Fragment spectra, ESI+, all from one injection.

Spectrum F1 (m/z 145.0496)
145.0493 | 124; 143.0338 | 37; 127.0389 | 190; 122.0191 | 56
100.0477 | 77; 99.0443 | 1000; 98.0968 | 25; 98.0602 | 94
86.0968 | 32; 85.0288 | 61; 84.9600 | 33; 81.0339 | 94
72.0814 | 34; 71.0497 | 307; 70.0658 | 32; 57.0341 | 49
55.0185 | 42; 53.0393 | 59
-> The ion is C6H9O4+. It comes off at 1.8 min.
Fragment ions: 53.0393 C4H5+ (C2H4O4 lost) | 55.0185 C3H3O+ (C3H6O3 lost) | 57.0341 C3H5O+ (C3H4O3 lost) | 71.0497 C4H7O+ (C2H2O3 lost) | 81.0339 C5H5O+ (CH2O2 + H2O lost) | 85.0288 C4H5O2+ (C2H4O2 lost) | 99.0443 C5H7O2+ (CH2O2 lost) | 127.0389 C6H7O3+ (H2O lost) | 145.0493 precursor

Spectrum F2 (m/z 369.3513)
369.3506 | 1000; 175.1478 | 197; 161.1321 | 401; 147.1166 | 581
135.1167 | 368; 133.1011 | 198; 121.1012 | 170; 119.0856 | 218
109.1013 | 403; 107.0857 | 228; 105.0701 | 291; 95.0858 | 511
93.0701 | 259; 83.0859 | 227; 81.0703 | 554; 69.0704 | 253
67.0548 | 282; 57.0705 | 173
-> Level 4: C27H45+. It comes off at 1.8 min.
Fragment ions: 57.0705 C4H9+ | 67.0548 C5H7+ | 69.0704 C5H9+ | 81.0703 C6H9+ | 83.0859 C6H11+ | 93.0701 C7H9+ | 95.0858 C7H11+ | 105.0701 C8H9+ | 107.0857 C8H11+ | 109.1013 C8H13+ | 119.0856 C9H11+ | 121.1012 C9H13+ | 133.1011 C10H13+ | 135.1167 C10H15+ | 147.1166 C11H15+ | 161.1321 C12H17+ | 175.1478 C13H19+ | 369.3506 precursor

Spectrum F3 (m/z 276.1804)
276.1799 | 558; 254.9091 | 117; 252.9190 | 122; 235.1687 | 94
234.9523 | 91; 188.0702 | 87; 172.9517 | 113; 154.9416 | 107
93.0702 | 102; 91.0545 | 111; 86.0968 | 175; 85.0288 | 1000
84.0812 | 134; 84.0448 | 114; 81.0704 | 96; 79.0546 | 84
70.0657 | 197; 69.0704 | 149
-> [M+H]+ of CAR 6:0;O, C13H25NO5 (rule-based lipid annotation). It comes off at 1.9 min.
Fragment ions: 69.0704 C5H9+ | 70.0657 C4H8N+ | 79.0546 C6H7+ | 81.0704 C6H9+ | 84.0448 C4H6NO+ | 84.0812 C5H10N+ | 85.0288 C4H5O2+ | 86.0968 C5H12N+ | 91.0545 C7H7+ | 93.0702 C7H9+ | 276.1799 precursor

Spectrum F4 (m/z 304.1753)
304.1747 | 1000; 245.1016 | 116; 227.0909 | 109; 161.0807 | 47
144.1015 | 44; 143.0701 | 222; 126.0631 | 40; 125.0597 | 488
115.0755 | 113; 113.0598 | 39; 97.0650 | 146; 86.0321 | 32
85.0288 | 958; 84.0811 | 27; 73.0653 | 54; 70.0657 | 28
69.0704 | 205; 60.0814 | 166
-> Fragments are those of a acylcarnitine. Mass fits CAR 7:1;O2, C14H25NO6, as [M+H]+. Only the carbons, unsaturation and extra oxygens of the chain are known. It comes off at 1.9 min.
Fragment ions: 60.0814 C3H10N+ | 69.0704 C5H9+ | 73.0653 C4H9O+ | 85.0288 C4H5O2+ | 97.0650 C6H9O+ | 113.0598 C6H9O2+ | 115.0755 C6H11O2+ | 125.0597 C7H9O2+ | 143.0701 C7H11O3+ | 144.1015 C7H14NO2+ | 161.0807 C7H13O4+ | 227.0909 C11H15O5+ (C3H11NO lost) | 245.1016 C11H17O6+ (C3H9N lost) | 304.1747 precursor

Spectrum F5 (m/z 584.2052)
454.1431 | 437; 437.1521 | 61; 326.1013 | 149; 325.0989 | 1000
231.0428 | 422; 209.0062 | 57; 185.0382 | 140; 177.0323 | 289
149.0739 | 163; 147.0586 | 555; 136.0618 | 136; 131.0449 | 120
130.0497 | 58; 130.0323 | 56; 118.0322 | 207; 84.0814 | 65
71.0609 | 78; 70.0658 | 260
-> C21H38N5O10S2+; most likely C21H37N5O10S2 as [M+H]+. No structure assigned. It comes off at 1.9 min.
Fragment ions: 70.0658 C4H8N+ | 71.0609 C3H7N2+ | 84.0814 C5H10N+ | 118.0322 C4H8NOS+ | 130.0323 C5H8NOS+ | 130.0497 C5H8NO3+ | 131.0449 C4H7N2O3+ | 136.0618 C5H6N5+ | 147.0586 C5H11N2OS+ | 149.0739 C5H13N2OS+ | 454.1431 C15H28N5O7S2+
Chance of each structure for C21H37N5O10S2 [M+H]+: CC(C)(CO)C(O)C(=O)NCCC(=O)NCCSSCC(NC(=O)CCC(N)C(=O)O)C(=O)NCC(=O)O (in silico), p=23% | not listed, p=77%

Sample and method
Sample origin: Mus musculus
Acquired on: Q Exactive Plus
Strain: C3H/HeJ
Time: 17 days after infection
Health: acute Chagas disease
Treatment: infected, benznidazole
Method: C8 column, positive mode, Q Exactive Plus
Material: liver
Dataset: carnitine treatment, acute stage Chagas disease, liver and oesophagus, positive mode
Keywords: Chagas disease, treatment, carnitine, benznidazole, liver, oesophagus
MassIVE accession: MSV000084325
